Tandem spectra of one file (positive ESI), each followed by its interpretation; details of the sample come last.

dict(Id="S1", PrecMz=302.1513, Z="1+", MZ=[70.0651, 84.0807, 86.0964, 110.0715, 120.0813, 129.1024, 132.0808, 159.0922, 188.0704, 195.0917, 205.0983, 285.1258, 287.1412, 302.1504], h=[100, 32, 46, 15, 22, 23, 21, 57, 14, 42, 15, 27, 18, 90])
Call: Likely formula C16H19N3O3 ([M+H]+, ion C16H20N3O3+). Estimated probability 0.97. It comes off at 70 s.
Fragment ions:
  302.1504 C16H20N3O3+ precursor
  205.0983 C11H13N2O2+ (C5H7NO lost)
  195.0917 C13H11N2+ (C3H9NO3 lost)
  188.0704 C11H10NO2+ (C5H10N2O lost)
  159.0922 C10H11N2+ (C6H9NO3 lost)
  132.0808 C9H10N+ (C7H10N2O3 lost)
  129.1024 C6H13N2O+ (C10H7NO2 lost)
  120.0813 C8H10N+ (C8H10N2O3 lost)
  110.0715 C5H8N3+ (C11H12O3 lost)
  86.0964 C5H12N+
  84.0807 C5H10N+
  70.0651 C4H8N+
Possible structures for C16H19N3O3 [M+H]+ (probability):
  prolyltryptophan, O=C(O)C(Cc1c[nH]c2ccccc12)NC(=O)C1CCCN1 20%
  not listed 80%

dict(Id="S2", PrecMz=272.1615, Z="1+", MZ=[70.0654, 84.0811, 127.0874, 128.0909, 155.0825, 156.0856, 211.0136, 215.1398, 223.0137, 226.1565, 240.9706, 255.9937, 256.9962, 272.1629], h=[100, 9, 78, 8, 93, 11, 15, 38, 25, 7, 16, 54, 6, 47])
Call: Likely formula C12H21N3O4 ([M+H]+, ion C12H22N3O4+). Estimated probability 0.95. It comes off at 137 s.
Fragment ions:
  272.1629 C12H22N3O4+ precursor
  226.1565 C11H20N3O2+ (CH2O2 lost)
  215.1398 C10H19N2O3+ (C2H3NO lost)
  155.0825 C7H11N2O2+ (C5H11NO2 lost)
  127.0874 C6H11N2O+ (C6H11NO3 lost)
  84.0811 C5H10N+ (C7H12N2O4 lost)
  70.0654 C4H8N+
Possible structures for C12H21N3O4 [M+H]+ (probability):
  Gly-Pro-Val, CC(C)C(NC(=O)C1CCCN1C(=O)CN)C(=O)O 50%
  not listed 50%

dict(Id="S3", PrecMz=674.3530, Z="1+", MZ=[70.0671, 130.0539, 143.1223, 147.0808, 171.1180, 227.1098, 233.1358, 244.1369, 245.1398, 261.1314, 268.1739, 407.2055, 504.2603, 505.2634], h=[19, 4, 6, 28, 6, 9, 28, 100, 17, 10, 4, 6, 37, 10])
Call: Likely formula C32H47N7O9 ([M+H]+, ion C32H48N7O9+). Estimated probability 0.98. It comes off at 180 s.
Fragment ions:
  504.2603 C27H38NO8+ (C5H10N6O lost)
  407.2055 C18H27N6O5+
  268.1739 C7H22N7O4+
  261.1314 C8H17N6O4+
  233.1358 C7H17N6O3+
  171.1180 C13H15+
  147.0808 C10H11O+
Possible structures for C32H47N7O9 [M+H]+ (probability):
  CC(N)C(=O)NC(C(=O)N1CCCC1C(=O)NC(Cc1ccc(O)cc1)C(=O)N1CCCC1C(=O)NC(CCC(N)=O)C(=O)O)C(C)C 45%
  not listed 55%

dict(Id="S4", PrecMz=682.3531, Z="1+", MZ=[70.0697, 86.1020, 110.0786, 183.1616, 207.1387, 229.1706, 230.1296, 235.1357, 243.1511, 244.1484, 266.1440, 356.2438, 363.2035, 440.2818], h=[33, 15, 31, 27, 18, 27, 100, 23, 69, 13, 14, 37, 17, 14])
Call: Formula C38H44FN7O4 ([M+H]+), rings plus double bonds: 20. No structure assigned. It comes off at 271 s.
Fragment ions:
  363.2035 C18H27N4O4+
  356.2438 C12H31FN7O4+
  266.1440 C14H19FN2O2+•
  243.1511 C12H20FN2O2+
  230.1296 C13H16N3O+
  207.1387 C13H19O2+
  183.1616 C9H19N4+

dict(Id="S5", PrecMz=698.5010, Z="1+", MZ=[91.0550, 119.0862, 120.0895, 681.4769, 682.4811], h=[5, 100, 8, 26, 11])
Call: Best ion formula, uncertain: C42H68NO7+. Estimated probability 0.72. It comes off at 1206 s.
Fragment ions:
  681.4769 C42H65O7+ (NH3 lost)
  119.0862 C9H11+
  91.0550 C7H7+

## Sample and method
Source: Burkholderia
Acquired on: impact
Extract: solid-phase extraction
Strain: Burkholderia cenocepacia J2315
Medium: LB
Genotype: wild type
Study: Burkholderia trimethoprim LB
Tags: Burkholderia, Trimethoprim
